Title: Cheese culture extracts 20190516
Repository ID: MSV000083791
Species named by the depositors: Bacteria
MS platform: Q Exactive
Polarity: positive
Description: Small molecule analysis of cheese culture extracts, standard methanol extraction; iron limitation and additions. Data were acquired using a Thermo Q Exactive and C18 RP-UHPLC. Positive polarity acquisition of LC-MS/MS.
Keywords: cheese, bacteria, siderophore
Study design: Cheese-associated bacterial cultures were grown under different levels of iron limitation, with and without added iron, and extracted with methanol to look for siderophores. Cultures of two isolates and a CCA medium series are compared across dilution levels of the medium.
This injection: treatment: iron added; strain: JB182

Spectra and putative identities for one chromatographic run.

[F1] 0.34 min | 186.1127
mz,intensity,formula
82.065,11,C5H8N+
128.071,100,C6H10NO2+ (loss of C3H6O)
140.107,4,
154.106,5,
186.113,11,C9H16NO3+ precursor
Annotation: Ion formula C9H16NO3+; adduct and structure open. Likely class: Carboxylic acids and derivatives. (p = 1.00)

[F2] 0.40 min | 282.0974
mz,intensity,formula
70.066,4,C4H8N+
128.071,5,C6H10NO2+
150.078,21,
190.086,12,C11H12NO2+ (loss of C2H4O4)
218.082,30,C12H12NO3+ (loss of CH2O2 + H2O)
220.097,7,C12H14NO3+ (loss of CH2O3)
221.082,8,C12H13O4+ (loss of CH3NO2)
236.092,4,C12H14NO4+ (loss of CH2O2)
237.040,7,C11H9O6+ (loss of C2H7N)
238.108,4,C12H16NO4+ (loss of CO2)
246.077,12,C13H12NO4+ (loss of 2 H2O)
264.087,82,C13H14NO5+ (loss of H2O)
265.071,85,C13H13O6+ (loss of NH3)
282.098,100,C13H16NO6+ precursor
Annotation: Ion formula C13H16NO6+; adduct and structure open. (p = 0.98)

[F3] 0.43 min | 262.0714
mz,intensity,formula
84.081,4,
85.029,9,C4H5O2+
171.044,12,C11H7O2+ (loss of C2H5NO3)
172.076,100,C11H10NO+ (loss of C2H2O4)
183.044,8,C12H7O2+ (loss of CH5NO3)
188.071,37,C11H10NO2+ (loss of C2H2O3)
189.055,17,C11H9O3+ (loss of C2H3NO2)
198.055,3,
200.071,17,C12H10NO2+ (loss of CH2O3)
216.066,6,C12H10NO3+ (loss of CH2O2)
227.034,20,C13H7O4+ (loss of H2O + NH3)
244.061,35,C13H10NO4+ (loss of H2O)
245.045,5,C13H9O5+ (loss of NH3)
262.072,66,C13H12NO5+ precursor
Annotation: Ion C13H12NO5+, likely [M+H]+ of C13H11NO5; structure open. (p = 0.76)

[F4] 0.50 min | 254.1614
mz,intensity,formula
70.066,10,C4H8N+
84.045,3,
84.081,3,
86.097,3,
98.060,3,
110.072,14,C5H8N3+
111.075,4,
125.071,3,
167.118,7,C9H15N2O+ (loss of C2H5N3O)
194.129,18,C10H16N3O+ (loss of CH4N2O)
195.113,93,C10H15N2O2+ (loss of CH5N3)
236.123,4,
237.135,6,C11H17N4O2+ (loss of NH3)
254.161,100,C11H20N5O2+ precursor
Annotation: Ion formula C11H20N5O2+; adduct and structure open. (p = 1.00)

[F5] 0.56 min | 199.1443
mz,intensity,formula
70.066,4,C4H8N+
71.050,9,C4H7O+
86.097,4,C5H12N+
96.081,4,C6H10N+
99.092,22,C5H11N2+
101.060,5,C5H9O2+ (loss of C5H10N2)
129.066,5,C5H9N2O2+ (loss of C5H10)
139.086,4,C7H11N2O+ (loss of C3H8O)
153.048,6,
155.064,7,
167.118,26,C9H15N2O+ (loss of CH4O)
181.134,6,C10H17N2O+ (loss of H2O)
182.064,3,
199.144,100,C10H19N2O2+ precursor
Annotation: Ion formula C10H19N2O2+; adduct and structure open. (p = 0.97)

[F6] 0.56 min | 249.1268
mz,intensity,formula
55.055,5,C4H7+
70.066,14,C4H8N+
72.081,100,C4H10N+
84.081,4,C5H10N+
104.053,5,C4H10NS+
133.032,4,C5H9O2S+
150.059,25,C5H12NO2S+ (loss of C5H9NO)
152.046,4,
178.098,6,
183.113,3,
206.093,4,
221.104,5,
232.072,3,
249.128,6,C10H21N2O3S+ precursor
Annotation: [M+H]+ of C10H20N2O3S; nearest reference C(=O)(NC(CCSC)C(=O)O)C(N)C(C)C, or a close isomer. Class: Organic acids and derivatives / Carboxylic acids and derivatives.

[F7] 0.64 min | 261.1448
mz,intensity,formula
70.066,10,C4H8N+
84.045,62,C4H6NO+
84.081,9,C5H10N+
86.097,85,C5H12N+
102.055,16,C4H8NO2+
129.066,7,C5H9N2O2+
129.102,7,C6H13N2O+
130.086,4,C6H12NO2+
132.102,83,C6H14NO2+
141.066,7,C6H9N2O2+
197.129,100,C10H17N2O2+ (loss of CH2O2 + H2O)
225.124,9,C11H17N2O3+ (loss of 2 H2O)
233.129,3,
243.134,64,C11H19N2O4+ (loss of H2O)
Annotation: Ion formula C11H21N2O5+; adduct and structure open. Likely class: Carboxylic acids and derivatives. (p = 1.00)

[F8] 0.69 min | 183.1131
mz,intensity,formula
59.050,7,C3H7O+
70.066,12,C4H8N+
82.065,7,C5H8N+
87.044,15,C4H7O2+ (loss of C5H8N2)
100.076,6,C5H10NO+ (loss of C4H5NO)
101.060,29,C5H9O2+ (loss of C4H6N2)
112.076,6,C6H10NO+ (loss of C3H5NO)
113.964,5,
123.092,10,C7H11N2+ (loss of C2H4O2)
137.071,37,C7H9N2O+ (loss of C2H6O)
155.118,36,C8H15N2O+ (loss of CO)
165.066,23,
165.103,6,C9H13N2O+ (loss of H2O)
183.113,100,C9H15N2O2+ precursor
Annotation: Tentative composition C9H15N2O2+. (p = 0.86)

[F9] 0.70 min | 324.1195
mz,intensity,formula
60.045,88,C2H6NO+
70.066,16,C4H8N+
94.065,24,C6H8N+
105.066,42,C3H9N2O2+
136.076,26,C8H10NO+
146.060,58,C9H8NO+
174.055,100,C10H8NO2+
192.066,47,C10H10NO3+
202.050,62,C11H8NO3+
203.067,21,C7H11N2O5+
209.092,17,C10H13N2O3+
220.060,26,C11H10NO4+
237.087,33,C11H13N2O4+ (loss of C3H5NO2)
324.119,29,C14H18N3O6+ precursor
Annotation: Ion C14H18N3O6+, likely [M+H]+ of C14H17N3O6; structure open. Likely class: Carboxylic acids and derivatives. (p = 0.95).
Ranked candidates for C14H17N3O6 [M+H]+: 0.16 NC(CO)C(=O)NC(CC(=O)c1ccccc1NC=O)C(=O)O (in silico); 0.03 Nc1ccccc1C(=O)CC(NC(=O)C(N)CC(=O)O)C(=O)O (in silico); 0.81 something else

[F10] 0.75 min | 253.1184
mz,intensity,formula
60.045,58,C2H6NO+
70.066,10,C4H8N+
84.081,7,C5H10N+
86.097,5,C5H12N+
87.056,3,C3H7N2O+
110.071,10,
116.071,3,
120.081,81,C8H10N+ phenylalanine immonium
129.102,5,C6H13N2O+
166.087,100,C9H12NO2+ (piece *NC(Cc1ccccc1)C(=O)O)
194.129,6,
207.113,26,C11H15N2O2+ (loss of CH2O2)
235.110,6,
253.119,17,C12H17N2O4+ precursor
Annotation: Ser-phe, C12H16N2O4, [M+H]+, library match (level 2). SMILES NC(CO)C(=O)NC(Cc1ccccc1)C(=O)O Isomers are not excluded.

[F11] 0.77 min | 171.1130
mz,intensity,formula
58.066,37,C3H8N+
59.061,11,C2H7N2+
69.070,14,C5H9+
72.045,12,C3H6NO+ (loss of C5H9NO)
72.081,100,C4H10N+ (loss of C4H5NO2)
86.097,29,C5H12N+ (loss of C3H3NO2)
89.071,10,C3H9N2O+ (loss of C5H6O)
97.065,8,C6H9O+ (loss of C2H6N2O)
98.097,43,C6H12N+ (loss of C2H3NO2)
100.076,12,C5H10NO+ (loss of C3H5NO)
114.092,11,C6H12NO+ (loss of C2H3NO)
126.092,32,C7H12NO+ (loss of CH3NO)
143.118,27,C7H15N2O+ (loss of CO)
171.113,77,C8H15N2O2+ precursor
Annotation: Ion formula C8H15N2O2+; adduct and structure open. Likely class: Carboxylic acids and derivatives. (p = 1.00)

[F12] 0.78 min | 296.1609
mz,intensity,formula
70.065,3,
82.066,3,
84.081,4,
99.092,100,C5H11N2+
126.091,5,C7H12NO+
127.087,4,C6H11N2O+
136.076,3,
153.102,56,C8H13N2O+
154.086,13,C8H12NO2+
164.093,6,
296.161,38,C14H22N3O4+ precursor
Annotation: Tentative composition C14H22N3O4+. (p = 0.59)

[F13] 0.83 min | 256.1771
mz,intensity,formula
60.056,6,
70.066,42,C4H8N+
98.060,7,C5H8NO+
112.087,29,C5H10N3+
113.072,7,C5H9N2O+
115.087,7,C5H11N2O+
124.112,8,C8H14N+
140.082,8,C6H10N3O+
157.109,51,C6H13N4O+ (loss of C5H9NO)
169.134,31,C9H17N2O+ (loss of C2H5N3O)
197.129,9,C10H17N2O2+ (loss of CH5N3)
211.156,25,C10H19N4O+ (loss of CH3NO)
228.182,100,C10H22N5O+ (loss of CO)
256.178,28,C11H22N5O2+ precursor
Annotation: Tentative composition C11H22N5O2+. Likely class: Carboxylic acids and derivatives. (p = 0.66)

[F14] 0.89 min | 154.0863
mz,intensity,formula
56.050,1,
84.081,2,C5H10N+ (loss of C3H2O2)
91.054,5,C7H7+ (loss of CH5NO2)
95.049,3,C6H7O+ (loss of C2H5NO)
109.065,2,C7H9O+ (loss of CH3NO)
109.959,1,
112.076,10,C6H10NO+ (loss of C2H2O)
119.049,1,
125.060,20,C7H9O2+ (loss of CH3N)
126.091,5,C7H12NO+ (loss of CO)
136.076,2,
137.060,52,C8H9O2+ (loss of NH3)
154.086,100,C8H12NO2+ precursor
Annotation: Ion formula C8H12NO2+; adduct and structure open. (p = 1.00)

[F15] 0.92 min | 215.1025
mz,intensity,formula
70.066,14,C4H8N+
84.960,5,
87.044,76,C4H7O2+
101.071,21,C4H9N2O+
112.076,23,C6H10NO+
129.066,47,C5H9N2O2+ (loss of C4H6O2)
130.086,42,C6H12NO2+ (loss of C3H3NO2)
137.071,4,C7H9N2O+ (loss of C2H6O3)
165.066,4,C8H9N2O2+ (loss of CH6O2)
169.097,8,C8H13N2O2+ (loss of CH2O2)
170.978,7,
187.108,20,C8H15N2O3+ (loss of CO)
197.092,23,C9H13N2O3+ (loss of H2O)
215.103,100,C9H15N2O4+ precursor
Annotation: Ion C9H15N2O4+, likely [M+H]+ of C9H14N2O4; structure open. Likely class: Carboxylic acids and derivatives. (p = 0.76)

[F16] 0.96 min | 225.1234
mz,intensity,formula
69.070,4,C5H9+
70.066,2,
84.045,53,C4H6NO+
86.097,100,C5H12N+
114.092,2,
129.066,19,C5H9N2O2+ (loss of C6H8O)
141.066,5,C6H9N2O2+ (loss of C5H8O)
169.134,3,
178.110,4,
193.080,8,
196.079,7,
197.129,43,C10H17N2O2+ (loss of CO)
208.079,7,
225.124,11,C11H17N2O3+ precursor
Annotation: Ion formula C11H17N2O3+; adduct and structure open. Likely class: Carboxylic acids and derivatives. (p = 1.00)

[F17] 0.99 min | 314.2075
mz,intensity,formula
71.086,1,C5H11+
81.070,2,
83.060,2,C4H7N2+
93.045,1,C5H5N2+
95.060,10,C5H7N2+
110.071,51,C5H8N3+
112.087,7,C5H10N3+
156.077,20,C6H10N3O2+
240.183,1,
253.191,2,
268.202,33,C14H26N3O2+ (loss of CH2O2)
269.186,2,
270.218,3,C14H28N3O2+ (loss of CO2)
314.208,100,C15H28N3O4+ precursor
Annotation: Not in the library, but it fragments like a known compound (CCCCCC(CC)NC(Cc1cnc[nH]1)C(=O)O) offset by +46.0055 = +CH2O2. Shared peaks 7, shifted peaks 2. Formula C15H27N3O4, [M+H]+.

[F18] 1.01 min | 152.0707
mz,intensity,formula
79.054,9,C6H7+ (loss of C2H3NO2)
95.049,49,C6H7O+ (loss of C2H3NO)
107.049,80,C7H7O+ (loss of CH3NO)
135.044,100,C8H7O2+ (loss of NH3)
152.071,21,C8H10NO2+ precursor
Annotation: Ion formula C8H10NO2+; adduct and structure open. (p = 1.00)

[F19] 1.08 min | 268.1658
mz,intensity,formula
70.065,6,C4H8N+
74.060,7,C3H8NO+
75.064,2,
84.081,9,C5H10N+
125.071,8,C6H9N2O+
126.092,5,C7H12NO+
166.086,3,
167.090,3,
181.134,3,
209.129,100,C11H17N2O2+ (loss of C2H5NO)
226.155,36,C11H20N3O2+ (loss of C2H2O)
268.166,52,C13H22N3O3+ precursor
Annotation: Ion C13H22N3O3+, likely [M+H]+ of C13H21N3O3; structure open. (p = 0.94).
Ranked candidates for C13H21N3O3 [M+H]+: 0.21 CC(=O)NCCCCC1NC(=O)C2CCCN2C1=O (in silico); 0.79 something else

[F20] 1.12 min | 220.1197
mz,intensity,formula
70.066,4,C4H8N+
110.071,3,
136.062,100,C5H6N5+ (loss of C5H8O)
148.062,3,
185.082,6,C10H9N4+ (loss of H2O + NH3)
202.109,11,C10H12N5+ (loss of H2O)
220.119,40,C10H14N5O+ precursor
Annotation: Ion formula C10H14N5O+; adduct and structure open. Likely class: Imidazopyrimidines. (p = 1.00)

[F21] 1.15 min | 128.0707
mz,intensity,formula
55.055,8,C4H7+ (loss of C2H3NO2)
56.050,6,C3H6N+ (loss of C3H4O2)
68.050,2,
82.065,100,C5H8N+ (loss of CH2O2)
84.081,4,C5H10N+ (loss of CO2)
86.068,2,
86.097,11,
100.076,44,C5H10NO+ (loss of CO)
105.003,2,
114.055,4,
128.071,66,C6H10NO2+ precursor
Annotation: Ion formula C6H10NO2+; adduct and structure open. (p = 1.00)

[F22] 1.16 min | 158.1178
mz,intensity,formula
69.070,9,C5H9+ (loss of C3H7NO2)
86.097,72,C5H12N+ (loss of C3H4O2)
90.055,4,
98.097,23,C6H12N+ (loss of C2H4O2)
102.055,3,
112.112,4,
116.107,100,C6H14NO+ (loss of C2H2O)
125.003,7,
130.065,4,
140.107,9,C8H14NO+ (loss of H2O)
158.118,61,C8H16NO2+ precursor
Annotation: Ion formula C8H16NO2+; adduct and structure open. (p = 0.95)

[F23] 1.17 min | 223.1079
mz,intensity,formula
70.066,32,C4H8N+
71.069,14,
163.123,2,
164.107,10,C10H14NO+ (loss of CHNO2)
177.103,13,C10H13N2O+ (loss of CH2O2)
181.134,3,
205.098,100,C11H13N2O2+ (loss of H2O)
223.107,6,C11H15N2O3+ precursor
Annotation: Ion C11H15N2O3+, likely [M+H]+ of C11H14N2O3; structure open. (p = 0.82).
Ranked candidates for C11H14N2O3 [M+H]+: 0.08 O=Cc1ccc(CO)n1C(=O)C1CCCN1; 0.07 Glycyl-phenylalanine, NCC(=O)NC(Cc1ccccc1)C(=O)O; 0.85 something else

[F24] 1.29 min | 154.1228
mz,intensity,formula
56.050,2,C3H6N+ (loss of C6H10O)
83.049,5,C5H7O+ (loss of C4H9N)
84.081,1,C5H10N+ (loss of C4H6O)
98.060,11,C5H8NO+ (loss of C4H8)
109.959,1,
112.076,13,C6H10NO+ (loss of C3H6)
112.112,1,C7H14N+ (loss of C2H2O)
123.081,2,C8H11O+ (loss of CH5N)
125.060,1,
136.076,2,
136.112,1,C9H14N+ (loss of H2O)
137.049,1,
137.060,2,
154.123,100,C9H16NO+ precursor
Annotation: Ion formula C9H16NO+; adduct and structure open. (p = 1.00)

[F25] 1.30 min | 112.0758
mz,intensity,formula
69.034,100,C4H5O+ (loss of C2H5N)
69.070,6,C5H9+ (loss of HNCO)
70.065,3,
70.942,2,
82.065,3,
84.081,28,C5H10N+ (loss of CO)
112.076,88,C6H10NO+ precursor
Annotation: Ion formula C6H10NO+; adduct and structure open. Likely class: Pyrrolidines. (p = 1.00)

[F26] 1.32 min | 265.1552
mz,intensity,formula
70.066,16,C4H8N+
84.081,100,C5H10N+
91.054,10,C7H7+
120.081,9,C8H10N+
130.086,8,C6H12NO2+
147.113,2,
202.123,64,C13H16NO+ (loss of CH5NO2)
219.150,3,
265.155,27,C14H21N2O3+ precursor
Annotation: Ion C14H21N2O3+, likely [M+H]+ of C14H20N2O3; structure open. Likely class: Carboxylic acids and derivatives. (p = 0.98).
Ranked candidates for C14H20N2O3 [M+H]+: 0.21 2-amino-6-[(2-phenylacetyl)amino]hexanoic acid, NC(CCCCNC(=O)Cc1ccccc1)C(=O)O (in silico); 0.79 something else

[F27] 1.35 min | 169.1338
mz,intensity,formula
55.055,2,
56.965,3,
57.070,3,
70.066,71,C4H8N+ (loss of C5H9NO)
72.081,23,C4H10N+ (loss of C5H7NO)
81.070,2,
98.060,9,C5H8NO+ (loss of C4H9N)
99.092,2,
124.112,100,C8H14N+ (loss of CH3NO)
141.102,6,C7H13N2O+ (loss of C2H4)
141.139,42,C8H17N2+ (loss of CO)
146.055,7,
152.071,2,
169.134,61,C9H17N2O+ precursor
Annotation: Ion formula C9H17N2O+; adduct and structure open. (p = 1.00)

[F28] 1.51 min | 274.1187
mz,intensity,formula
113.071,8,C5H9N2O+
129.066,16,C5H9N2O2+
130.065,100,C9H8N+
134.060,9,C8H8NO+
141.066,8,C6H9N2O2+
146.060,13,C9H8NO+
157.076,10,C10H9N2+
158.060,6,C10H8NO+
175.087,10,C10H11N2O+ (loss of C4H5NO2)
187.086,4,
201.102,4,C12H13N2O+ (loss of C2H3NO2)
228.114,10,C13H14N3O+ (loss of CH2O2)
256.108,55,C14H14N3O2+ (loss of H2O)
274.119,27,C14H16N3O3+ precursor
Annotation: Level 3: related to the [M+H]+ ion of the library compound, CC(C)CC1NC(=O)C2CC3(O)c4ccccc4NC3N2C1=O, with -C3H6 (-42.0470 Da). 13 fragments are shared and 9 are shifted. Ion C14H16N3O3+, neutral C14H15N3O3. The link is tentative.

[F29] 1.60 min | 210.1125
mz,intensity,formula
150.092,8,C9H12NO+ (loss of C2H4O2)
164.107,3,
178.086,100,C10H12NO2+ (loss of CH4O)
192.102,11,C11H14NO2+ (loss of H2O)
194.081,3,
210.113,31,C11H16NO3+ precursor
Annotation: Ion C11H16NO3+, likely [M+H]+ of C11H15NO3; structure open. (p = 0.82)

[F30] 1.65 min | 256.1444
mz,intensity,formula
107.049,3,C7H7O+
130.065,4,C9H8N+
148.087,3,C8H10N3+
149.095,15,C8H11N3+•
150.103,19,C8H12N3+
157.076,5,C10H9N2+ (loss of C5H9NO)
186.102,3,C11H12N3+ (loss of C4H6O)
211.123,23,C14H15N2+ (loss of CH3NO)
221.107,2,C15H13N2+ (loss of H2O + NH3)
228.114,3,C13H14N3O+ (loss of C2H4)
228.150,17,C14H18N3+ (loss of CO)
238.134,7,C15H16N3+ (loss of H2O)
239.118,10,C15H15N2O+ (loss of NH3)
256.145,100,C15H18N3O+ precursor
Annotation: Ion formula C15H18N3O+; adduct and structure open. (p = 0.97)

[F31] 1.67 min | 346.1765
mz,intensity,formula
86.097,38,C5H12N+
130.065,7,C9H8N+
146.060,18,C9H8NO+
159.092,21,C10H11N2+
171.092,16,C11H11N2+
187.087,100,C11H11N2O+
188.071,58,C11H10NO2+
205.097,6,C11H13N2O2+
233.092,74,C12H13N2O3+
244.109,7,C13H14N3O2+
272.104,9,C14H14N3O3+ (loss of C4H10O)
290.113,11,C14H16N3O4+ (loss of C4H8)
328.166,10,C18H22N3O3+ (loss of H2O)
346.178,14,C18H24N3O4+ precursor
Annotation: Ion C18H24N3O4+, likely [M+H]+ of C18H23N3O4; structure open. Likely class: Carboxylic acids and derivatives. (p = 0.88)

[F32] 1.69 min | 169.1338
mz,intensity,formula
56.965,7,
70.066,100,C4H8N+ (loss of C5H9NO)
72.081,21,C4H10N+ (loss of C5H7NO)
81.070,7,C6H9+ (loss of C3H8N2O)
98.060,19,C5H8NO+ (loss of C4H9N)
99.092,7,C5H11N2+ (loss of C4H6O)
109.065,13,C7H9O+ (loss of C2H8N2)
123.081,8,C8H11O+ (loss of CH6N2)
124.112,82,C8H14N+ (loss of CH3NO)
141.102,11,C7H13N2O+ (loss of C2H4)
141.139,30,C8H17N2+ (loss of CO)
151.087,10,
152.071,7,
169.134,57,C9H17N2O+ precursor
Annotation: Ion formula C9H17N2O+; adduct and structure open. (p = 0.99)

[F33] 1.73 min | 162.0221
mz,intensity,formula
68.050,13,C4H6N+ (loss of CH2O3S)
73.029,6,C3H5O2+ (loss of C2H3NOS)
74.006,20,C2H4NS+ (loss of C3H4O3)
74.024,25,C2H4NO2+ (loss of C3H4OS)
74.990,8,C2H3OS+ (loss of C3H5NO2)
92.017,10,C2H6NOS+ (loss of C3H2O2)
102.985,4,C3H3O2S+ (loss of C2H5NO)
106.065,16,
116.017,100,C4H6NOS+ (loss of CH2O2)
120.011,20,C3H6NO2S+ (loss of C2H2O)
120.995,57,C3H5O3S+ (loss of C2H3N)
134.060,19,
135.044,4,
162.022,80,C5H8NO3S+ precursor
Annotation: Ion formula C5H8NO3S+; adduct and structure open. (p = 1.00)
